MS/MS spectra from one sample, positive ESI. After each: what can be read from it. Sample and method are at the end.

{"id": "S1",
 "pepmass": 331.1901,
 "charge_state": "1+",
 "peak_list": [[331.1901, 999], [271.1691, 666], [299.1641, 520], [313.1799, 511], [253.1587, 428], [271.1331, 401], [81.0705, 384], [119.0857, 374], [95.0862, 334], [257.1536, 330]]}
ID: Ion formula C20H27O4+; adduct and structure open. (p = 1.00). It comes off at 10.2 min.
Peaks: 81.0705: C6H9+; 95.0862: C7H11+; 119.0857: C9H11+; 253.1587: C18H21O+; 257.1536: C17H21O2+; 271.1331: C17H19O3+; 271.1691: C18H23O2+; 299.1641: C19H23O3+; 313.1799: C20H25O3+; 331.1901: C20H27O4+ (precursor)

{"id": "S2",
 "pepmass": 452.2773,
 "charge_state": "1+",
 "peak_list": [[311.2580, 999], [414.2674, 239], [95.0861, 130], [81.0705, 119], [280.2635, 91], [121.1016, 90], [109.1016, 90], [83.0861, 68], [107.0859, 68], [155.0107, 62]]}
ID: lysophosphatidylethanolamine; LPE 16:1; C21H42NO7P; [M+H]+. It comes off at 9.8 min.
Peaks: 81.0705: C6H9+; 83.0861: C6H11+; 95.0861: C7H11+; 107.0859: C8H11+; 109.1016: C8H13+; 121.1016: C9H13+; 155.0107: C3H8O5P+; 280.2635: C18H34NO+; 311.2580: C19H35O3+

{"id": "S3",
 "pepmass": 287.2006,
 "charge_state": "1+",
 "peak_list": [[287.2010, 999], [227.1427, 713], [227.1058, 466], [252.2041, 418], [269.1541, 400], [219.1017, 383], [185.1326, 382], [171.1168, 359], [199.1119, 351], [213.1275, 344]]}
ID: Ion formula C19H27O2+; adduct and structure open. (p = 1.00). It comes off at 9.8 min.
Peaks: 171.1168: C13H15+; 185.1326: C14H17+; 199.1119: C14H15O+; 213.1275: C15H17O+; 227.1427: C16H19O+; 287.2010: C19H27O2+ (precursor)

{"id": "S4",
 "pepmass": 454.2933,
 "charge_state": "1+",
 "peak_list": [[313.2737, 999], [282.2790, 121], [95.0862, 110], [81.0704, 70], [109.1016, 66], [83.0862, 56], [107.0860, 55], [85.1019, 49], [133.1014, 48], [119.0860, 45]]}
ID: lysophosphatidylethanolamine; LPE 16:0; C21H44NO7P; [M+H]+. Branching and the place of the chain on the backbone are not determined. It comes off at 10.1 min.
Peaks: 81.0704: C6H9+; 83.0862: C6H11+; 85.1019: C6H13+; 95.0862: C7H11+; 107.0860: C8H11+; 109.1016: C8H13+; 119.0860: C9H11+; 133.1014: C10H13+; 313.2737: C19H37O3+

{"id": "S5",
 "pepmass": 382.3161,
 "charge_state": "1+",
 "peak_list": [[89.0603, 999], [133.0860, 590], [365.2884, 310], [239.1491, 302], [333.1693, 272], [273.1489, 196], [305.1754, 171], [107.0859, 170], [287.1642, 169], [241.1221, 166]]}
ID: C19H44NO6+; most likely C19H40O6 as [M+NH4]+. No structure assigned. (p = 0.98). It comes off at 10.0 min.
Chance of each structure for C19H40O6 [M+NH4]+: 3,6,9,12,15-Pentaoxatetracosan-1-ol, CCCCCCCCCOCCOCCOCCOCCOCCO, p=0.18; not listed, p=0.82
Peaks: 89.0603: C4H9O2+; 107.0859: C8H11+; 133.0860: C6H13O3+; 239.1491: C10H23O6+

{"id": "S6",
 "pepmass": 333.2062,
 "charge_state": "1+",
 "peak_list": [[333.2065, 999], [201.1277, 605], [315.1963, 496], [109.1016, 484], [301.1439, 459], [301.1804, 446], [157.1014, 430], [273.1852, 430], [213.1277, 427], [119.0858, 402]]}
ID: Ion formula C20H29O4+; adduct and structure open. (p = 1.00). It comes off at 10.1 min.
Peaks: 109.1016: C8H13+; 119.0858: C9H11+; 157.1014: C12H13+; 201.1277: C14H17O+; 213.1277: C15H17O+; 273.1852: C18H25O2+; 301.1804: C19H25O3+; 315.1963: C20H27O3+; 333.2065: C20H29O4+ (precursor)

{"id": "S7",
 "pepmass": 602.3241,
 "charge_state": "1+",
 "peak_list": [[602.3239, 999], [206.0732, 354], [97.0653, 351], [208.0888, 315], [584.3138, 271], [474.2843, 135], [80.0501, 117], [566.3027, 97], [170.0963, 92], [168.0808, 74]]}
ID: No confident match or formula. It comes off at 10.0 min.

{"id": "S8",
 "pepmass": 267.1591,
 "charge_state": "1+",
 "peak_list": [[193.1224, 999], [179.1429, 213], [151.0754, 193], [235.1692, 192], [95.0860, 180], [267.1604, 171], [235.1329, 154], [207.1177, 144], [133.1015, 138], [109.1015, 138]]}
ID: C15H23O4+; most likely C15H22O4 as [M+H]+. No structure assigned. (p = 0.94). It comes off at 10.1 min.
Peaks: 95.0860: C7H11+; 109.1015: C8H13+; 133.1015: C10H13+; 151.0754: C9H11O2+; 179.1429: C12H19O+; 193.1224: C12H17O2+; 235.1329: C14H19O3+; 267.1604: C15H23O4+ (precursor)

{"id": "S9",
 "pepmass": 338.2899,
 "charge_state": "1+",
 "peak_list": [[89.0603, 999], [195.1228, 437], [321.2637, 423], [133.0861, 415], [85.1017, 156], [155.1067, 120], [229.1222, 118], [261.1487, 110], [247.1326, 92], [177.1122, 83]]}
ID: C17H40NO5+; most likely C17H36O5 as [M+NH4]+. No structure assigned. (p = 0.95). It comes off at 10.0 min.
Chance of each structure for C17H36O5 [M+NH4]+: 2-[2-[2-(2-nonoxyethoxy)ethoxy]ethoxy]ethanol, CCCCCCCCCOCCOCCOCCOCCO, p=0.34; 2-[2-[2-[2-(7-methyloctoxy)ethoxy]ethoxy]ethoxy]ethanol, CC(C)CCCCCCOCCOCCOCCOCCO, p=0.06; not listed, p=0.60
Peaks: 85.1017: C6H13+; 155.1067: C9H15O2+; 195.1228: C8H19O5+; 321.2637: C17H37O5+

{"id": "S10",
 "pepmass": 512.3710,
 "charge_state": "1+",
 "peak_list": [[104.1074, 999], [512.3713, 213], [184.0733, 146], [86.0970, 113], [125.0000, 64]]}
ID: Ion formula C25H55NO7P+; adduct and structure open. (p = 0.99). It comes off at 10.2 min.
Peaks: 86.0970: C5H12N+; 104.1074: C5H14NO+; 125.0000: C2H6O4P+; 184.0733: C5H15NO4P+; 512.3713: C25H55NO7P+ (precursor)

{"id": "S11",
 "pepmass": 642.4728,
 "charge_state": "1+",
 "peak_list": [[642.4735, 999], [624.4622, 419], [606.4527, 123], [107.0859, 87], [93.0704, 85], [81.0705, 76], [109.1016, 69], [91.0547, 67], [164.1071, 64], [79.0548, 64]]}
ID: Ion formula C39H64NO6+; adduct and structure open. (p = 0.97). It comes off at 10.1 min.
Peaks: 79.0548: C6H7+; 81.0705: C6H9+; 91.0547: C7H7+; 93.0704: C7H9+; 107.0859: C8H11+; 109.1016: C8H13+; 164.1071: C10H14NO+; 606.4527: C39H60NO4+; 624.4622: C39H62NO5+; 642.4735: C39H64NO6+ (precursor)

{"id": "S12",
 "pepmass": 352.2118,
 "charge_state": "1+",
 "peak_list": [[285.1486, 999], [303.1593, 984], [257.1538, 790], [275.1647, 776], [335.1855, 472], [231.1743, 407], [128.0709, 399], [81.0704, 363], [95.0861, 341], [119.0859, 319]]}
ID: Ion formula C19H30NO5+; adduct and structure open. (p = 1.00). It comes off at 9.9 min.
Peaks: 81.0704: C6H9+; 95.0861: C7H11+; 119.0859: C9H11+; 231.1743: C16H23O+; 257.1538: C17H21O2+; 275.1647: C17H23O3+; 285.1486: C18H21O3+; 303.1593: C18H23O4+; 335.1855: C19H27O5+

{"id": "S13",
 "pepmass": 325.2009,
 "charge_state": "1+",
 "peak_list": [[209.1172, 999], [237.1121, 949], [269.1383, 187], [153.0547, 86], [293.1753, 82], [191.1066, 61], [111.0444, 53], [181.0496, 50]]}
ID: Tentative composition C18H29O5+. (p = 0.84). It comes off at 10.1 min.
Peaks: 111.0444: C6H7O2+; 153.0547: C8H9O3+; 181.0496: C9H9O4+; 191.1066: C12H15O2+; 209.1172: C12H17O3+; 237.1121: C13H17O4+; 269.1383: C14H21O5+; 293.1753: C17H25O4+

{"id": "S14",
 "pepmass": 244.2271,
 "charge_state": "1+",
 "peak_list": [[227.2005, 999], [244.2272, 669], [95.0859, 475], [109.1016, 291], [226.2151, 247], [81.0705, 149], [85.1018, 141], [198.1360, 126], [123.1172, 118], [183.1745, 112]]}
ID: Ion formula C14H30NO2+; adduct and structure open. (p = 1.00). It comes off at 9.8 min.
Peaks: 81.0705: C6H9+; 85.1018: C6H13+; 95.0859: C7H11+; 109.1016: C8H13+; 123.1172: C9H15+; 183.1745: C12H23O+; 227.2005: C14H27O2+; 244.2272: C14H30NO2+ (precursor)

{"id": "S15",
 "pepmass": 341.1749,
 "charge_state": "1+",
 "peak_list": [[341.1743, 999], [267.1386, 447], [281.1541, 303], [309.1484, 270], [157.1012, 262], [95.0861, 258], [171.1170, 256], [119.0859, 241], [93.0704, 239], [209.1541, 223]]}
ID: Ion formula C21H25O4+; adduct and structure open. (p = 0.99). It comes off at 9.9 min.
Peaks: 93.0704: C7H9+; 95.0861: C7H11+; 119.0859: C9H11+; 157.1012: C12H13+; 171.1170: C13H15+; 209.1541: C13H21O2+; 267.1386: C18H19O2+; 281.1541: C19H21O2+; 309.1484: C20H21O3+; 341.1743: C21H25O4+ (precursor)

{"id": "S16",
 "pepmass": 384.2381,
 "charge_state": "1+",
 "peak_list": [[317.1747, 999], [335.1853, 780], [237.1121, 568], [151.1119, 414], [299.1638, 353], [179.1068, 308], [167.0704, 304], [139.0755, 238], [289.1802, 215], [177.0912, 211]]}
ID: C20H34NO6+; most likely C20H30O6 as [M+NH4]+. No structure assigned. (p = 0.99). It comes off at 9.8 min.
Peaks: 139.0755: C8H11O2+; 151.1119: C10H15O+; 167.0704: C9H11O3+; 177.0912: C11H13O2+; 179.1068: C11H15O2+; 237.1121: C13H17O4+; 289.1802: C18H25O3+; 317.1747: C19H25O4+; 335.1853: C19H27O5+

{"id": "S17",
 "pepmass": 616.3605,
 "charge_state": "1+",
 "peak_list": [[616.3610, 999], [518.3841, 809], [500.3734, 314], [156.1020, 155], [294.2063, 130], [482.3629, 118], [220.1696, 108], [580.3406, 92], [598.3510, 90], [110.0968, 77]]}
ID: Ion C31H55NO9P+; neutral C31H54NO9P, RDBE 6; structure open. It comes off at 10.0 min.
Peaks: 110.0968: C7H12N+; 156.1020: C8H14NO2+; 220.1696: C14H22NO+; 294.2063: C17H28NO3+; 518.3841: C31H52NO5+; 580.3406: C31H51NO7P+; 598.3510: C31H53NO8P+; 616.3610: C31H55NO9P+ (precursor)

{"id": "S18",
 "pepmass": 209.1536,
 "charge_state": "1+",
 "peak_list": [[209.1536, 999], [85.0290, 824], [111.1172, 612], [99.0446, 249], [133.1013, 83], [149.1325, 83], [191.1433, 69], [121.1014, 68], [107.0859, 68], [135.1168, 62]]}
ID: Ion formula C13H21O2+; adduct and structure open. (p = 1.00). It comes off at 9.9 min.
Peaks: 85.0290: C4H5O2+; 99.0446: C5H7O2+; 107.0859: C8H11+; 111.1172: C8H15+; 121.1014: C9H13+; 133.1013: C10H13+; 135.1168: C10H15+; 149.1325: C11H17+; 191.1433: C13H19O+; 209.1536: C13H21O2+ (precursor)

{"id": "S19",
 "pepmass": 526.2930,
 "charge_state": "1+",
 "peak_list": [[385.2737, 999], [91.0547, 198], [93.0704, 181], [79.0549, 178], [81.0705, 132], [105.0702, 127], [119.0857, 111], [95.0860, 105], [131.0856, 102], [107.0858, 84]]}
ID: LPE 22:6, C27H44NO7P, [M+H]+; lysophosphatidylethanolamine by its class-specific fragments. It comes off at 9.9 min.
Peaks: 79.0549: C6H7+; 81.0705: C6H9+; 91.0547: C7H7+; 93.0704: C7H9+; 95.0860: C7H11+; 105.0702: C8H9+; 107.0858: C8H11+; 119.0857: C9H11+; 131.0856: C10H11+; 385.2737: C25H37O3+

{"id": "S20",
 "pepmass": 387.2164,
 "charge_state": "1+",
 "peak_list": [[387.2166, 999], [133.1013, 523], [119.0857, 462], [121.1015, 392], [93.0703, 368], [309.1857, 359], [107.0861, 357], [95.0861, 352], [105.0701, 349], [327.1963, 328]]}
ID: Ion formula C23H31O5+; adduct and structure open. (p = 1.00). It comes off at 10.2 min.
Peaks: 93.0703: C7H9+; 95.0861: C7H11+; 105.0701: C8H9+; 107.0861: C8H11+; 119.0857: C9H11+; 121.1015: C9H13+; 133.1013: C10H13+; 309.1857: C21H25O2+; 327.1963: C21H27O3+; 387.2166: C23H31O5+ (precursor)

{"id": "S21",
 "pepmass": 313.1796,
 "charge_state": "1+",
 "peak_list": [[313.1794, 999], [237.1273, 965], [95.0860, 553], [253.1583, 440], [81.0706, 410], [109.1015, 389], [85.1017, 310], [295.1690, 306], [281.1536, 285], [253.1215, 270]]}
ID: Ion formula C20H25O3+; adduct and structure open. (p = 1.00). It comes off at 10.2 min.
Peaks: 81.0706: C6H9+; 85.1017: C6H13+; 95.0860: C7H11+; 109.1015: C8H13+; 237.1273: C17H17O+; 281.1536: C19H21O2+; 313.1794: C20H25O3+ (precursor)

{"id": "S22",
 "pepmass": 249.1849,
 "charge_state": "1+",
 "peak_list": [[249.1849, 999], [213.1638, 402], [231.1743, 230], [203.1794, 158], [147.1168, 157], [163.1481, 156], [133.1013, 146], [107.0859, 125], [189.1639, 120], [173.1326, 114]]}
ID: Ion formula C16H25O2+; adduct and structure open. (p = 1.00). It comes off at 9.9 min.
Peaks: 107.0859: C8H11+; 133.1013: C10H13+; 147.1168: C11H15+; 163.1481: C12H19+; 173.1326: C13H17+; 189.1639: C14H21+; 203.1794: C15H23+; 213.1638: C16H21+; 231.1743: C16H23O+; 249.1849: C16H25O2+ (precursor)

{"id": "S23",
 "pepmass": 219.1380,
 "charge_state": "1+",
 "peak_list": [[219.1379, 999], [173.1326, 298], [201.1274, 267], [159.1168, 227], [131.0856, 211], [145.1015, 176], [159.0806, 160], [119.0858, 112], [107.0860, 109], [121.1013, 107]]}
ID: Ion formula C14H19O2+; adduct and structure open. (p = 1.00). It comes off at 9.9 min.
Peaks: 107.0860: C8H11+; 119.0858: C9H11+; 121.1013: C9H13+; 131.0856: C10H11+; 145.1015: C11H13+; 159.0806: C11H11O+; 159.1168: C12H15+; 173.1326: C13H17+; 201.1274: C14H17O+; 219.1379: C14H19O2+ (precursor)

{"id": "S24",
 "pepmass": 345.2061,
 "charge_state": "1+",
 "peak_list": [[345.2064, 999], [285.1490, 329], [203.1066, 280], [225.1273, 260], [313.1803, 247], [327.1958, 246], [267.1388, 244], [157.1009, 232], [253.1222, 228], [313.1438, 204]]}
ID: Ion formula C21H29O4+; adduct and structure open. (p = 1.00). It comes off at 9.8 min.
Peaks: 157.1009: C12H13+; 203.1066: C13H15O2+; 225.1273: C16H17O+; 267.1388: C18H19O2+; 285.1490: C18H21O3+; 313.1803: C20H25O3+; 327.1958: C21H27O3+; 345.2064: C21H29O4+ (precursor)

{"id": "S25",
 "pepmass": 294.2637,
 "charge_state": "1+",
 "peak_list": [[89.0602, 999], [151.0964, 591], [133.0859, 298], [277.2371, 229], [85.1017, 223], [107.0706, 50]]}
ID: C15H36NO4+; most likely C15H32O4 as [M+NH4]+. No structure assigned. (p = 0.99). It comes off at 10.0 min.
Chance of each structure for C15H32O4 [M+NH4]+: 2-[2-(2-nonoxyethoxy)ethoxy]ethanol, CCCCCCCCCOCCOCCOCCO, p=0.45; 2-[2-[2-(7-methyloctoxy)ethoxy]ethoxy]ethanol, CC(C)CCCCCCOCCOCCOCCO, p=0.04; not listed, p=0.51
Peaks: 85.1017: C6H13+; 107.0706: C4H11O3+; 151.0964: C6H15O4+

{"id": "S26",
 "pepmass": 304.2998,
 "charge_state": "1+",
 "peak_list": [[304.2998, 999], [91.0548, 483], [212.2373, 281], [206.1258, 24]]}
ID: [M]+ of C21H38N: Benzododecinium, CCCCCCCCCCCC[N+](C)(C)Cc1ccccc1, or an isomer much like it. (p = 0.97). It comes off at 10.0 min.
Chance of each structure for C21H38N [M]+: Benzododecinium, CCCCCCCCCCCC[N+](C)(C)Cc1ccccc1, p=0.97; not listed, p=0.03
Peaks: 91.0548: C7H7+; 212.2373: C14H30N+; 304.2998: C21H38N+ (precursor)

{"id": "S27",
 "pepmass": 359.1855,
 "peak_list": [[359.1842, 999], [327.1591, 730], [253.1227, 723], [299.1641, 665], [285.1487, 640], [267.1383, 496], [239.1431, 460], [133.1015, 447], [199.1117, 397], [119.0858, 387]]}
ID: No confident match or formula. It comes off at 9.9 min.

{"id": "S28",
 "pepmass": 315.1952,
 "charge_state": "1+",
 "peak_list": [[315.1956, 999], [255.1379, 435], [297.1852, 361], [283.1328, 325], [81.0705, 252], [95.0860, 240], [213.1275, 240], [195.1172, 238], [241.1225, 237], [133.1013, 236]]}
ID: Ion formula C20H27O3+; adduct and structure open. (p = 1.00). It comes off at 10.0 min.
Peaks: 81.0705: C6H9+; 95.0860: C7H11+; 133.1013: C10H13+; 195.1172: C15H15+; 213.1275: C15H17O+; 241.1225: C16H17O2+; 255.1379: C17H19O2+; 297.1852: C20H25O2+; 315.1956: C20H27O3+ (precursor)

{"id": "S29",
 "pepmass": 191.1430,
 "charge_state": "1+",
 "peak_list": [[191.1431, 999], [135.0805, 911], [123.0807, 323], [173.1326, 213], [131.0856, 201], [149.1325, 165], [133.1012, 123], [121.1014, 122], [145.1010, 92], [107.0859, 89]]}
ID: Ion formula C13H19O+; adduct and structure open. (p = 1.00). It comes off at 10.0 min.
Peaks: 107.0859: C8H11+; 121.1014: C9H13+; 123.0807: C8H11O+; 131.0856: C10H11+; 133.1012: C10H13+; 135.0805: C9H11O+; 145.1010: C11H13+; 149.1325: C11H17+; 173.1326: C13H17+; 191.1431: C13H19O+ (precursor)

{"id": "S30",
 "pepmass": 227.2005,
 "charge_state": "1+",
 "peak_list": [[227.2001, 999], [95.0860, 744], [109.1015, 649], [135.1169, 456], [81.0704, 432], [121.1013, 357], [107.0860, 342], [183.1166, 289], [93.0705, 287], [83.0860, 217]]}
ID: C14H27O2+; most likely C14H26O2 as [M+H]+. No structure assigned. (p = 0.90). It comes off at 10.0 min.
Chance of each structure for C14H26O2 [M+H]+: 14-hydroxytetradec-9-en-2-one, CC(=O)CCCCCCC=CCCCCO, p=0.12; not listed, p=0.88
Peaks: 81.0704: C6H9+; 83.0860: C6H11+; 93.0705: C7H9+; 95.0860: C7H11+; 107.0860: C8H11+; 109.1015: C8H13+; 121.1013: C9H13+; 227.2001: C14H27O2+ (precursor)

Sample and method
Source given for the study: environmental samples
Instrument: Q Exactive
Preparation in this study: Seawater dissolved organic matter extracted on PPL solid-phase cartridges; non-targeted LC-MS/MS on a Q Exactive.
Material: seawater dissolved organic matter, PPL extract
Extract: PPL solid-phase extraction
Setting: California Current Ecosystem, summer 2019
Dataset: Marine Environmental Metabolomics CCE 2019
